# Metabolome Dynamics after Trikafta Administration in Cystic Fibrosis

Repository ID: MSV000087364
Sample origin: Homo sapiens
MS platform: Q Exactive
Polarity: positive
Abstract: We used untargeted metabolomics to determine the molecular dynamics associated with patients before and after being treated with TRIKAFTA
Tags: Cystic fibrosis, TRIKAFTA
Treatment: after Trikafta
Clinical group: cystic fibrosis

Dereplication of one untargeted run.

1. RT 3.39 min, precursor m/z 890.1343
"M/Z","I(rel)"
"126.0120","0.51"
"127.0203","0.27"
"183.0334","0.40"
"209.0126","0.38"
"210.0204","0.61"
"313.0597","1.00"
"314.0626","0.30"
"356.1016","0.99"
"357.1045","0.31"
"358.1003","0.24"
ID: No annotation.

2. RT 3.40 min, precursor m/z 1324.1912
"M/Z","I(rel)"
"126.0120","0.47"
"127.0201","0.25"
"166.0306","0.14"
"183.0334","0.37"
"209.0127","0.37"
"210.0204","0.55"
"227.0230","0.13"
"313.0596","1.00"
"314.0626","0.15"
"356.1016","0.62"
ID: Unassigned.

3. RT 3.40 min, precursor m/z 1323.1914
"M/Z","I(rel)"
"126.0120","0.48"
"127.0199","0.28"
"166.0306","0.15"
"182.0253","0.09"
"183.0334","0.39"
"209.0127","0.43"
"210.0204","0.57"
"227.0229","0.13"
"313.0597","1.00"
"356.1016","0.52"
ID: No annotation.

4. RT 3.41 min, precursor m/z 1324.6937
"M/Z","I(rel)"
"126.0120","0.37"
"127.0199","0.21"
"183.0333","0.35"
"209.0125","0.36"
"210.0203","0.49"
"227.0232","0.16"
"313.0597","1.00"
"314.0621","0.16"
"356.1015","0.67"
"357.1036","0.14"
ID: No confident match or formula.

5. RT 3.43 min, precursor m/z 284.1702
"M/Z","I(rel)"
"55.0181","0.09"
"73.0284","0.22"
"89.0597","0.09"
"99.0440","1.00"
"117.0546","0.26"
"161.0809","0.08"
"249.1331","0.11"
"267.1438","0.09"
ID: Ion C11H26NO7+, likely [M+NH4]+ of C11H22O7; structure open. (p = 1.00).
Candidates for C11H22O7 [M+NH4]+, with the chance of each: O=C(O)CCOCCOCCOCCOCCO (in silico), p=10% | O=C(CCOCCOCCOCCO)OCCO (in silico), p=5% | something else, p=85%
Annotated peaks: 55.0181 = C3H3O+ | 73.0284 = C3H5O2+ | 89.0597 = C4H9O2+ (loss of C7H17NO5) | 99.0440 = C5H7O2+ (loss of C6H19NO5) | 117.0546 = C5H9O3+ (loss of C6H17NO4) | 249.1331 = C11H21O6+ (loss of H2O + NH3) | 267.1438 = C11H23O7+ (loss of NH3)

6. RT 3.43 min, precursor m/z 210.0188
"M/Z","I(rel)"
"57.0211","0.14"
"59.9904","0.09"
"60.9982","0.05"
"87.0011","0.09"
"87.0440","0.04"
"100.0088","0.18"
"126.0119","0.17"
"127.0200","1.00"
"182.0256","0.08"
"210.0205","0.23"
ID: No annotation.

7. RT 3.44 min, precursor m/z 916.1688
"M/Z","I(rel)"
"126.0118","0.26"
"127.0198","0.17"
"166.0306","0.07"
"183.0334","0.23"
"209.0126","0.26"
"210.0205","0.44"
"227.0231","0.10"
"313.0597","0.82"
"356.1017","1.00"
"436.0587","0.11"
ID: Unassigned.

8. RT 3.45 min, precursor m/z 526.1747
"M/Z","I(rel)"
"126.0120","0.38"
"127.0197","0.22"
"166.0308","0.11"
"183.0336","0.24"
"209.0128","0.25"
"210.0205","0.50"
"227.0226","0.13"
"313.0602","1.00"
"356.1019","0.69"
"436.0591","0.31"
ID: Unknown.

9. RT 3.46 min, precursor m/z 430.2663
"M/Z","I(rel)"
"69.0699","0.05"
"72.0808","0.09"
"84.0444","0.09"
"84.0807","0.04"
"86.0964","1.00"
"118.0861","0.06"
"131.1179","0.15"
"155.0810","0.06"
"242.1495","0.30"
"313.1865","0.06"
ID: Ion C19H36N5O6+, likely [M+H]+ of C19H35N5O6; structure open. Likely class: Carboxylic acids and derivatives. (p = 0.98).
Candidates for C19H35N5O6 [M+H]+, with the chance of each: CC(C)CC(N)C(=O)NC(CCC(N)=O)C(=O)NC(C)C(=O)NC(C(=O)O)C(C)C, p=24% | CCC(C)C(N)C(=O)NC(CCC(N)=O)C(=O)NC(C)C(=O)NC(C(=O)O)C(C)C (in silico), p=15% | something else, p=61%
Annotated peaks: 69.0699 = C5H9+ | 72.0808 = C4H10N+ | 84.0444 = C4H6NO+ | 84.0807 = C5H10N+ | 86.0964 = C5H12N+ | 118.0861 = C5H12NO2+ | 131.1179 = C6H15N2O+ | 155.0810 = C7H11N2O2+ | 242.1495 = C11H20N3O3+ (loss of C8H16N2O3) | 313.1865 = C14H25N4O4+ (loss of C5H11NO2)

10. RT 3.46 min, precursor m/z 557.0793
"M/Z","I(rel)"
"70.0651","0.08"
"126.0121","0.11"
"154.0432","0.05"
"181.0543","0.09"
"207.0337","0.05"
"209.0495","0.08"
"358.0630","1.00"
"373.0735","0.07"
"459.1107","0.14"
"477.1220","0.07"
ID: No confident match or formula.

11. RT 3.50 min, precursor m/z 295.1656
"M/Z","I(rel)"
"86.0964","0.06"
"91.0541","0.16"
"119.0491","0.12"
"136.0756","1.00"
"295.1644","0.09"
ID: [M+H]+ of C15H22N2O4: H-Tyr-Leu-OH, CC(C)CC(NC(=O)C(N)Cc1ccc(O)cc1)C(=O)O, or an isomer much like it. Likely class: Carboxylic acids and derivatives. (p = 0.95).
Candidates for C15H22N2O4 [M+H]+, with the chance of each: H-Tyr-Leu-OH, CC(C)CC(NC(=O)C(N)Cc1ccc(O)cc1)C(=O)O, p=40% | H-Tyr-Ile-OH, CCC(C)C(NC(=O)C(N)Cc1ccc(O)cc1)C(=O)O, p=9% | something else, p=51%
Annotated peaks: 86.0964 = C5H12N+ | 91.0541 = C7H7+ | 119.0491 = C8H7O+ (loss of C7H16N2O3) | 136.0756 = C8H10NO+ (loss of C7H13NO3) | 295.1644 = C15H23N2O4+ (precursor)

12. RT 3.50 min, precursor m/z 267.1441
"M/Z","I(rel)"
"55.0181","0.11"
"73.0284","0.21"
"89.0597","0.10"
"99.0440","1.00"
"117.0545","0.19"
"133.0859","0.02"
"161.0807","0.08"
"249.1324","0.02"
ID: Ion C11H23O7+, likely [M+H]+ of C11H22O7; structure open. (p = 0.99).
Candidates for C11H22O7 [M+H]+, with the chance of each: O=C(O)CCOCCOCCOCCOCCO (in silico), p=4% | O=C(CCO)OCCOCCOCCOCCO (in silico), p=3% | O=C(CCOCCO)OCCOCCOCCO (in silico), p=3% | something else, p=90%
Annotated peaks: 55.0181 = C3H3O+ | 73.0284 = C3H5O2+ (loss of C8H18O5) | 89.0597 = C4H9O2+ (loss of C7H14O5) | 99.0440 = C5H7O2+ (loss of C6H16O5) | 117.0545 = C5H9O3+ (loss of C6H14O4) | 161.0807 = C7H13O4+ (loss of C4H10O3)

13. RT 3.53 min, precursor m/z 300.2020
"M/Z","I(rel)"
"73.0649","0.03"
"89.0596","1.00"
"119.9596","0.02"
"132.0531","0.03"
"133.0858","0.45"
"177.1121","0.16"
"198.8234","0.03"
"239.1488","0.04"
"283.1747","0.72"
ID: C12H26O7, seen as [M+NH4]+; assigned to Hexaethylene glycol, OCCOCCOCCOCCOCCOCCO. Likely class: Organooxygen compounds. (p = 0.94).
Candidates for C12H26O7 [M+NH4]+, with the chance of each: Hexaethylene glycol, OCCOCCOCCOCCOCCOCCO, p=94% | something else, p=6%
Annotated peaks: 89.0596 = C4H9O2+ | 133.0858 = C6H13O3+ (loss of C6H17NO4) | 239.1488 = C10H23O6+ (loss of C2H7NO) | 283.1747 = C12H27O7+ (loss of NH3)

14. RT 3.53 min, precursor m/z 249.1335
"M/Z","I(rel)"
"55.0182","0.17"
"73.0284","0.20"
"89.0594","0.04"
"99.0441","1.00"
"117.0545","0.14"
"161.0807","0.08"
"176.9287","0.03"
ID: Ion formula C11H21O6+; adduct and structure open. (p = 0.99).
Candidates for C11H20O6 [M+H]+, with the chance of each: 2-[2-[2-(2-hydroxyethoxy)ethoxy]ethoxy]ethyl prop-2-enoate, C=CC(=O)OCCOCCOCCOCCO, p=23% | O=C1CCOCCOCCOCCOCCO1 (in silico), p=4% | something else, p=73%
Annotated peaks: 55.0182 = C3H3O+ (loss of C8H18O5) | 73.0284 = C3H5O2+ (loss of C8H16O4) | 99.0441 = C5H7O2+ (loss of C6H14O4) | 117.0545 = C5H9O3+ (loss of C6H12O3) | 161.0807 = C7H13O4+ (loss of C4H8O2)

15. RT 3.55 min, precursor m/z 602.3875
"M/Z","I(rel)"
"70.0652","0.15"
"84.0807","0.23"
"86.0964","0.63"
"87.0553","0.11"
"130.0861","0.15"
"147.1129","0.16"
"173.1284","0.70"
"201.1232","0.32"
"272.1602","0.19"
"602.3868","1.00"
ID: Ion C27H52N7O8+, likely [M+H]+ of C27H51N7O8; structure open. Likely class: Carboxylic acids and derivatives. (p = 0.97).
Annotated peaks: 70.0652 = C4H8N+ | 84.0807 = C5H10N+ | 86.0964 = C5H12N+ | 87.0553 = C3H7N2O+ | 130.0861 = C6H12NO2+ | 147.1129 = C6H15N2O2+ | 173.1284 = C8H17N2O2+ | 201.1232 = C9H17N2O3+ | 602.3868 = C27H52N7O8+ (precursor)

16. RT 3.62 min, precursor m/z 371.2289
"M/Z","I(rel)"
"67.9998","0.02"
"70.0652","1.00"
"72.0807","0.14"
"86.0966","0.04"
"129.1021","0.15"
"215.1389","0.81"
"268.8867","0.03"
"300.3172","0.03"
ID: Ion C17H31N4O5+, likely [M+H]+ of C17H30N4O5; structure open. Likely class: Polypeptides. (p = 1.00).
Candidates for C17H30N4O5 [M+H]+, with the chance of each: CC(C)C(NC(=O)C1CCCN1C(=O)C(NC(=O)CN)C(C)C)C(=O)O (in silico), p=21% | something else, p=79%
Annotated peaks: 70.0652 = C4H8N+ | 72.0807 = C4H10N+ | 129.1021 = C6H13N2O+ | 215.1389 = C10H19N2O3+ (loss of C7H12N2O2)

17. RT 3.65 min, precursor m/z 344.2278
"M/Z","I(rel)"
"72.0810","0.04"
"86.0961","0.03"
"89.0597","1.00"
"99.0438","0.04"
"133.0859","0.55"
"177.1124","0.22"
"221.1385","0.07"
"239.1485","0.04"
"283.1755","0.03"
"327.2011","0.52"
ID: C14H30O8, seen as [M+NH4]+; assigned to heptaethylene glycol, OCCOCCOCCOCCOCCOCCOCCO. Likely class: Organooxygen compounds. (p = 0.95).
Candidates for C14H30O8 [M+NH4]+, with the chance of each: heptaethylene glycol, OCCOCCOCCOCCOCCOCCOCCO, p=95% | something else, p=5%
Annotated peaks: 89.0597 = C4H9O2+ | 99.0438 = C5H7O2+ | 133.0859 = C6H13O3+ | 177.1124 = C8H17O4+ (loss of C6H17NO4) | 327.2011 = C14H31O8+ (loss of NH3)

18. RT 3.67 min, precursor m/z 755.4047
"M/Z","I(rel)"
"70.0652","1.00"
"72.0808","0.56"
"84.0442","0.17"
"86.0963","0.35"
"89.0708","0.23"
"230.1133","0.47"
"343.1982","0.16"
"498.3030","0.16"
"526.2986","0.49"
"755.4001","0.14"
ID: Ion C32H55N10O11+, likely [M+H]+ of C32H54N10O11; structure open. Likely class: Polypeptides. (p = 0.94).
Annotated peaks: 70.0652 = C4H8N+ | 72.0808 = C4H10N+ | 84.0442 = C4H6NO+ | 86.0963 = C5H12N+ | 89.0708 = C3H9N2O+ | 755.4001 = C32H55N10O11+ (precursor)

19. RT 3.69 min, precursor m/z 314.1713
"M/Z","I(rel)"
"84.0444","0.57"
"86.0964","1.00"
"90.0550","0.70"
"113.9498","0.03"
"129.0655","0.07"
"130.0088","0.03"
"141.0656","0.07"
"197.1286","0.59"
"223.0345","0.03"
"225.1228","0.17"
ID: Ion formula C14H24N3O5+; adduct and structure open. (p = 1.00).
Annotated peaks: 84.0444 = C4H6NO+ | 86.0964 = C5H12N+ | 90.0550 = C3H8NO2+ | 129.0655 = C5H9N2O2+ (loss of C9H15NO3) | 141.0656 = C6H9N2O2+ (loss of C8H15NO3) | 197.1286 = C10H17N2O2+ (loss of C4H7NO3) | 225.1228 = C11H17N2O3+ (loss of C3H7NO2)

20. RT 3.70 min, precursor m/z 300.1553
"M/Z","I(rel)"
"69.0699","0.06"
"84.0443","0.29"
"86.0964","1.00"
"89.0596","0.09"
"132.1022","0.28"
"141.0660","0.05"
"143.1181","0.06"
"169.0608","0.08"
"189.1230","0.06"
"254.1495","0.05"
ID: Ion formula C13H22N3O5+; adduct and structure open. (p = 1.00).
Annotated peaks: 69.0699 = C5H9+ | 84.0443 = C4H6NO+ | 86.0964 = C5H12N+ | 89.0596 = C4H9O2+ | 132.1022 = C6H14NO2+ (loss of C7H8N2O3) | 141.0660 = C6H9N2O2+ (loss of C7H13NO3) | 143.1181 = C7H15N2O+ (loss of C6H7NO4) | 169.0608 = C7H9N2O3+ (loss of C6H13NO2) | 189.1230 = C8H17N2O3+ (loss of C5H5NO2) | 254.1495 = C12H20N3O3+ (loss of CH2O2)
